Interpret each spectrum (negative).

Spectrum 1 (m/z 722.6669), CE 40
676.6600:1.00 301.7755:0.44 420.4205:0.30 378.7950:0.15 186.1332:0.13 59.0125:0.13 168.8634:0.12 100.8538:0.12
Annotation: The ion is C45H88NO5-. Likely class: Sphingolipids. Observed at 9.3 min.
Peak assignments: 420.4205 C28H54NO- | 676.6600 C44H86NO3-

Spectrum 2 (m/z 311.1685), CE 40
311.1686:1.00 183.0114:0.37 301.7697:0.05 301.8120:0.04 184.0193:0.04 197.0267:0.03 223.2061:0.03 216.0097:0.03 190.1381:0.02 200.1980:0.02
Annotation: Likely formula C17H28O3S ([M-H]-, ion C17H27O3S-). Likely class: Benzene and substituted derivatives. Observed at 9.4 min.
Possible structures for C17H28O3S [M-H]- (probability): 4-undecan-3-ylbenzenesulfonic acid, CCCCCCCCC(CC)c1ccc(S(=O)(=O)O)cc1 0.13 | 4-undecan-6-ylbenzenesulfonic acid, CCCCCC(CCCCC)c1ccc(S(=O)(=O)O)cc1 0.11 | C11-LAS, CCCCCCC(CCCC)c1ccc(S(=O)(=O)O)cc1 0.07 | 4-undecan-2-ylbenzenesulfonic acid, CCCCCCCCCC(C)c1ccc(S(=O)(=O)O)cc1 0.07 | something else 0.62
Peak assignments: 183.0114 C8H7O3S- | 184.0193 C8H8O3S-• | 197.0267 C9H9O3S- | 223.2061 C15H27O- | 311.1686 precursor

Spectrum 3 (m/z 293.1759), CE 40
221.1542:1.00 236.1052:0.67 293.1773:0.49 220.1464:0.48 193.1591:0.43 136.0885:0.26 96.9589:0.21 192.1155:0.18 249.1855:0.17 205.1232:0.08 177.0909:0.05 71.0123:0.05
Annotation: Formula only (level 4): ion C17H25O4-; adduct uncertain. Observed at 8.8 min.
Peak assignments: 136.0885 C9H12O-• | 177.0909 C11H13O2- | 192.1155 C12H16O2-• | 193.1591 C13H21O- | 205.1232 C13H17O2- | 220.1464 C14H20O2-• | 221.1542 C14H21O2- | 236.1052 C13H16O4-• | 249.1855 C16H25O2- | 293.1773 precursor

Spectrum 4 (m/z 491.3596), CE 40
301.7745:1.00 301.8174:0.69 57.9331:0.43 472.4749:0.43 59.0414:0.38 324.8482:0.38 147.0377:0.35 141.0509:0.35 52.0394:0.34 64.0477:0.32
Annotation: No annotation. Observed at 8.9 min.

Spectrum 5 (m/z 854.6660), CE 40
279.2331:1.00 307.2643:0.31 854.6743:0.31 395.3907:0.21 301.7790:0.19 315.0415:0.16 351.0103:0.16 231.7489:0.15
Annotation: The ion is C49H93NO8P-. Likely class: Glycerophospholipids. Observed at 8.8 min.
Peak assignments: 279.2331 C18H31O2- | 307.2643 C20H35O2-

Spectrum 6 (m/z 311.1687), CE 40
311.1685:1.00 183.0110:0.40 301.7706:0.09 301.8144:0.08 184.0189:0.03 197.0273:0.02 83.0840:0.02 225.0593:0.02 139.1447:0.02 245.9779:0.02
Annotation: Likely formula C17H28O3S ([M-H]-, ion C17H27O3S-). Likely class: Benzene and substituted derivatives. Observed at 8.9 min.
Possible structures for C17H28O3S [M-H]- (probability): 4-undecan-3-ylbenzenesulfonic acid, CCCCCCCCC(CC)c1ccc(S(=O)(=O)O)cc1 0.13 | 4-undecan-6-ylbenzenesulfonic acid, CCCCCC(CCCCC)c1ccc(S(=O)(=O)O)cc1 0.11 | C11-LAS, CCCCCCC(CCCC)c1ccc(S(=O)(=O)O)cc1 0.07 | 4-undecan-2-ylbenzenesulfonic acid, CCCCCCCCCC(C)c1ccc(S(=O)(=O)O)cc1 0.07 | something else 0.62
Peak assignments: 183.0110 C8H7O3S- | 197.0273 C9H9O3S- | 225.0593 C11H13O3S- | 311.1685 precursor

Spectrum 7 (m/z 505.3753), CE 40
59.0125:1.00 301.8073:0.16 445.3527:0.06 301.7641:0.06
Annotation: No confident match or formula. Observed at 9.4 min.

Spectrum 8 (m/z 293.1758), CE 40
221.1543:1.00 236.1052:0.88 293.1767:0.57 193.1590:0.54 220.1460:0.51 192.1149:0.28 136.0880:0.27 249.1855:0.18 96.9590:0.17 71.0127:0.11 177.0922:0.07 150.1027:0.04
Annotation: Level 4: C17H25O4-. Observed at 9.4 min.
Peak assignments: 177.0922 C11H13O2- | 192.1149 C12H16O2-• | 193.1590 C13H21O- | 220.1460 C14H20O2-• | 221.1543 C14H21O2- | 236.1052 C13H16O4-• | 249.1855 C16H25O2- | 293.1767 precursor

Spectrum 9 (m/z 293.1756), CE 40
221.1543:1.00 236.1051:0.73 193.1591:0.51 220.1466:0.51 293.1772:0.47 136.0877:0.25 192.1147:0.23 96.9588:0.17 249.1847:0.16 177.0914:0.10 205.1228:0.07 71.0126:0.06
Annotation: The ion is best explained as C17H25O4-. Observed at 9.1 min.
Peak assignments: 177.0914 C11H13O2- | 192.1147 C12H16O2-• | 193.1591 C13H21O- | 205.1228 C13H17O2- | 220.1466 C14H20O2-• | 221.1543 C14H21O2- | 236.1051 C13H16O4-• | 249.1847 C16H25O2- | 293.1772 precursor

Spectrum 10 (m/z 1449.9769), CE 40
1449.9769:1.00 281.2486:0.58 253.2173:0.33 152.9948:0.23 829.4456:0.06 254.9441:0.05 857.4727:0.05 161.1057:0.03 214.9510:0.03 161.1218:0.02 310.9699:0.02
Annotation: Unknown. Observed at 9.4 min.

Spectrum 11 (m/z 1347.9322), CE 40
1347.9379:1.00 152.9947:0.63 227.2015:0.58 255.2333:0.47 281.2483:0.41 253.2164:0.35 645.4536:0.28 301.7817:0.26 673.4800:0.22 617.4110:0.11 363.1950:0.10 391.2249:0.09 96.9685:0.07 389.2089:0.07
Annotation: No confident match or formula. Observed at 9.1 min.

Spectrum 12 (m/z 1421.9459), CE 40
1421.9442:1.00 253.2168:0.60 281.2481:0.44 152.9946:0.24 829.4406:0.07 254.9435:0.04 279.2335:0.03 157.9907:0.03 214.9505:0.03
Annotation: Unknown. Observed at 9.2 min.

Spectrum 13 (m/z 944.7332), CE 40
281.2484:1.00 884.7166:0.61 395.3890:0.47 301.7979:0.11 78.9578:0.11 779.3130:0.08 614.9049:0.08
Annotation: Likely formula C52H102NO8P ([M+HCOO]-, ion C53H103NO10P-). Likely class: Glycerophospholipids. Observed at 9.1 min.
Peak assignments: 281.2484 C18H33O2- | 395.3890 C26H51O2-

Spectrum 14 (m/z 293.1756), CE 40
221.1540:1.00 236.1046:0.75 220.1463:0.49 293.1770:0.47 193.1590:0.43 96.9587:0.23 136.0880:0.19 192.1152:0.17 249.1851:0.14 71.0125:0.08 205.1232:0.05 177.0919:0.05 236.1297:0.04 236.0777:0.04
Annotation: Formula only (level 4): ion C17H25O4-; adduct uncertain. Observed at 9.4 min.
Peak assignments: 177.0919 C11H13O2- | 192.1152 C12H16O2-• | 193.1590 C13H21O- | 205.1232 C13H17O2- | 220.1463 C14H20O2-• | 221.1540 C14H21O2- | 236.1046 C13H16O4-• | 249.1851 C16H25O2- | 293.1770 precursor

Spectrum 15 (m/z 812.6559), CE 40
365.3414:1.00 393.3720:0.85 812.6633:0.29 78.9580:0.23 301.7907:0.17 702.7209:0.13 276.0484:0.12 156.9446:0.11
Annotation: Not annotated. Observed at 8.8 min.

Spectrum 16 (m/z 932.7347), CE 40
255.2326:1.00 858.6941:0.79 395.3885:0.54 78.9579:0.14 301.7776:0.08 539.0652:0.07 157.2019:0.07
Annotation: Lipid: PC 16:0_26:0 (C50H100NO8P, [M+CH3COO]-). Observed at 9.0 min.
Peak assignments: 255.2326 C16H31O2- | 395.3885 C26H51O2- | 858.6941 C49H97NO8P-

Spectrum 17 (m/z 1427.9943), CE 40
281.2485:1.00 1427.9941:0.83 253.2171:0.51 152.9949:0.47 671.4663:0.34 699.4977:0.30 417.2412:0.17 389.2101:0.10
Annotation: No annotation. Observed at 9.4 min.

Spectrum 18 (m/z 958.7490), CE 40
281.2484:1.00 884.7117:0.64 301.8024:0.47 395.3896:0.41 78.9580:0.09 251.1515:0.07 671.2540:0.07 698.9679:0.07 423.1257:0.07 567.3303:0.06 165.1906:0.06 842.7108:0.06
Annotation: Level 3: PC 18:1_26:0 | C52H102NO8P | [M+CH3COO]-. Observed at 9.1 min.
Peak assignments: 78.9580 O3P- | 281.2484 C18H33O2- | 395.3896 C26H51O2- | 567.3303 C27H52O10P- | 884.7117 C51H99NO8P-

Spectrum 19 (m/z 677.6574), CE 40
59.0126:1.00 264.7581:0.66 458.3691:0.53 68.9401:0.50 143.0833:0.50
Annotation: Unknown. Observed at 9.2 min.

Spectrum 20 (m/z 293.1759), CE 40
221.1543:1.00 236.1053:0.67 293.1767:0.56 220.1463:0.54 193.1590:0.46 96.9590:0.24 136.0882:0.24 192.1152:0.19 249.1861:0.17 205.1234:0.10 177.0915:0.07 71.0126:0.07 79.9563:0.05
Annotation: The ion is best explained as C17H25O4-. Observed at 8.9 min.
Peak assignments: 136.0882 C9H12O-• | 177.0915 C11H13O2- | 192.1152 C12H16O2-• | 193.1590 C13H21O- | 205.1234 C13H17O2- | 220.1463 C14H20O2-• | 221.1543 C14H21O2- | 236.1053 C13H16O4-• | 249.1861 C16H25O2- | 293.1767 precursor

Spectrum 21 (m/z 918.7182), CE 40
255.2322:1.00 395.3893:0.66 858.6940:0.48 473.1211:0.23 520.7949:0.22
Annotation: phosphatidylcholine; PC 16:0_26:0; C50H100NO8P; [M+HCOO]-. Observed at 9.0 min.
Peak assignments: 255.2322 C16H31O2- | 395.3893 C26H51O2- | 858.6940 C49H97NO8P-

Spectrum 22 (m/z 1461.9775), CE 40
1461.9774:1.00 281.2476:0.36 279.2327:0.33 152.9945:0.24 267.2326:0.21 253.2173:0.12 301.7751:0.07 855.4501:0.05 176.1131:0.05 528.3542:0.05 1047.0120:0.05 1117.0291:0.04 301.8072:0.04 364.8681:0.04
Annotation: Unknown. Observed at 9.3 min.

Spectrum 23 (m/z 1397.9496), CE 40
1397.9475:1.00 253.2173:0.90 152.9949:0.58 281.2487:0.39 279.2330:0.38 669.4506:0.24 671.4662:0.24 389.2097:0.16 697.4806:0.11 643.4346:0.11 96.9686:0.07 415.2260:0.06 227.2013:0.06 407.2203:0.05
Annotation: Not annotated. Observed at 8.9 min.

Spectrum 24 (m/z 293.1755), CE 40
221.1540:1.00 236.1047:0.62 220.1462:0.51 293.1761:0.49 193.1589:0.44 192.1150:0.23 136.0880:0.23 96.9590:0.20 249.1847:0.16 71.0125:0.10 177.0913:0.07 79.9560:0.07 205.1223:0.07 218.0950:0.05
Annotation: Level 4: C17H25O4-. Observed at 9.3 min.
Peak assignments: 177.0913 C11H13O2- | 192.1150 C12H16O2-• | 193.1589 C13H21O- | 205.1223 C13H17O2- | 220.1462 C14H20O2-• | 221.1540 C14H21O2- | 236.1047 C13H16O4-• | 249.1847 C16H25O2- | 293.1761 precursor

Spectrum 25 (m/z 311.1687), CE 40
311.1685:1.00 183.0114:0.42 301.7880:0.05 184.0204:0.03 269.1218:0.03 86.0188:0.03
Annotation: Likely formula C17H28O3S ([M-H]-, ion C17H27O3S-). Likely class: Benzene and substituted derivatives. Observed at 8.8 min.
Possible structures for C17H28O3S [M-H]- (probability): 4-undecan-3-ylbenzenesulfonic acid, CCCCCCCCC(CC)c1ccc(S(=O)(=O)O)cc1 0.13 | 4-undecan-6-ylbenzenesulfonic acid, CCCCCC(CCCCC)c1ccc(S(=O)(=O)O)cc1 0.11 | C11-LAS, CCCCCCC(CCCC)c1ccc(S(=O)(=O)O)cc1 0.07 | 4-undecan-2-ylbenzenesulfonic acid, CCCCCCCCCC(C)c1ccc(S(=O)(=O)O)cc1 0.07 | something else 0.62
Peak assignments: 183.0114 C8H7O3S- | 269.1218 C14H21O3S- | 311.1685 precursor

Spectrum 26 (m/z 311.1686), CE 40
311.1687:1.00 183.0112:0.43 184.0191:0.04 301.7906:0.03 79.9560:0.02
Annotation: Likely formula C17H28O3S ([M-H]-, ion C17H27O3S-). Likely class: Benzene and substituted derivatives. Observed at 8.7 min.
Possible structures for C17H28O3S [M-H]- (probability): 4-undecan-3-ylbenzenesulfonic acid, CCCCCCCCC(CC)c1ccc(S(=O)(=O)O)cc1 0.13 | 4-undecan-6-ylbenzenesulfonic acid, CCCCCC(CCCCC)c1ccc(S(=O)(=O)O)cc1 0.11 | C11-LAS, CCCCCCC(CCCC)c1ccc(S(=O)(=O)O)cc1 0.07 | 4-undecan-2-ylbenzenesulfonic acid, CCCCCCCCCC(C)c1ccc(S(=O)(=O)O)cc1 0.07 | something else 0.62
Peak assignments: 183.0112 C8H7O3S- | 311.1687 precursor

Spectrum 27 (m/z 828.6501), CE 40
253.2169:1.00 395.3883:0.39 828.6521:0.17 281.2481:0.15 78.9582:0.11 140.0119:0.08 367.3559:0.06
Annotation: Lipid: PE 16:1_26:0 (C47H92NO8P, [M-H]-). Observed at 8.8 min.
Peak assignments: 78.9582 O3P- | 140.0119 C2H7NO4P- | 253.2169 C16H29O2- | 281.2481 C18H33O2- | 395.3883 C26H51O2- | 828.6521 precursor

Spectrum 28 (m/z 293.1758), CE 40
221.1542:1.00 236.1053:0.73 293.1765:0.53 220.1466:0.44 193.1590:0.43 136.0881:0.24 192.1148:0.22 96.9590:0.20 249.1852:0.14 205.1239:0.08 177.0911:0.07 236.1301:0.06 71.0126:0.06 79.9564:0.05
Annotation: Formula only (level 4): ion C17H25O4-; adduct uncertain. Observed at 9.1 min.
Peak assignments: 177.0911 C11H13O2- | 192.1148 C12H16O2-• | 193.1590 C13H21O- | 205.1239 C13H17O2- | 220.1466 C14H20O2-• | 221.1542 C14H21O2- | 236.1053 C13H16O4-• | 249.1852 C16H25O2- | 293.1765 precursor

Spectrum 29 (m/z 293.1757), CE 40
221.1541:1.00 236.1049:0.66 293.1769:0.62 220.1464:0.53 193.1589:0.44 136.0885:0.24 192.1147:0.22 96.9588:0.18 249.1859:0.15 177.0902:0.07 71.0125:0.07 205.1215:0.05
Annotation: The ion is best explained as C17H25O4-. Observed at 8.8 min.
Peak assignments: 136.0885 C9H12O-• | 192.1147 C12H16O2-• | 193.1589 C13H21O- | 220.1464 C14H20O2-• | 221.1541 C14H21O2- | 236.1049 C13H16O4-• | 249.1859 C16H25O2- | 293.1769 precursor

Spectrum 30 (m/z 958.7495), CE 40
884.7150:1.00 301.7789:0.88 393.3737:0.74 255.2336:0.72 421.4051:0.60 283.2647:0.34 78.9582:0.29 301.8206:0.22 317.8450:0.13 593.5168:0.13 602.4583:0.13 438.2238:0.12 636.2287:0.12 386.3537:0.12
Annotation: Lipid: PC 18:0_26:1 (C52H102NO8P, [M+CH3COO]-). Observed at 8.9 min.
Peak assignments: 78.9582 O3P- | 283.2647 C18H35O2- | 386.3537 C27H46O-• | 393.3737 C26H49O2- | 421.4051 C28H53O2-

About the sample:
Sample origin: Homo sapiens; Rickettsia parkeri
MS platform: Thermo Q Exactive HF hybrid Orbitrap
Strain: A549
Material: A549 cells
Treatment: Rickettsia parkeri infection
Time: 4 days
Title: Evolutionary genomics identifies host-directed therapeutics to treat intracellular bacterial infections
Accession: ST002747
